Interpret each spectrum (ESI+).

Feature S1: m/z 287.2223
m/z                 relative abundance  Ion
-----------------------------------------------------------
87.0453             146
89.0601             96
109.1011            160                 C8H13+
111.1175            999                 C8H15+
112.1197            108
209.0306            103
223.2109            101
233.2214            110
265.0186            99
266.2554            99
Call: Composition C16H31O4+; not identified further. RT = 0.6 min.
Ranked candidates for C16H30O4 [M+H]+: 2,2,4-Trimethyl-1,3-pentadienol diisobutyrate, CC(C)C(=O)OCC(C)(C)C(OC(=O)C(C)C)C(C)C (15%); 2,4,4-trimethylpentane-1,3-diyl bis(2-methylpropanoate), CC(C)C(=O)OCC(C)C(OC(=O)C(C)C)C(C)(C)C (7%); none of these (78%)

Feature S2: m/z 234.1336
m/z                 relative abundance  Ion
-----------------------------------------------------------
89.0608             80
91.0551             100                 C7H7+
99.9865             135
111.0434            97                  C6H7O2+
120.9987            77
155.0694            284                 C8H11O3+
173.0827            191
199.0869            85
217.1061            999                 C10H17O5+
229.9891            194
Call: Composition C10H20NO5+; not identified further. RT = 0.7 min

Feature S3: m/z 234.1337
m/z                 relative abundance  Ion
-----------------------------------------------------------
91.0536             146                 C7H7+
101.0592            125                 C5H9O2+
155.0703            156                 C8H11O3+
156.0710            83
173.0818            347                 C8H13O4+
174.0825            91
206.9796            220
217.1065            999                 C10H17O5+
218.1062            157
219.0476            90
Call: Composition C10H20NO5+; not identified further. RT = 0.7 min

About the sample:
MS platform: maXis
Run details: method: RP C18 LC-MS/MS positive, maXis qTOF; run type: blank
Project: AMG 500 antibiotics 09222016
Keywords: Fecal, American Gut, antibiotic
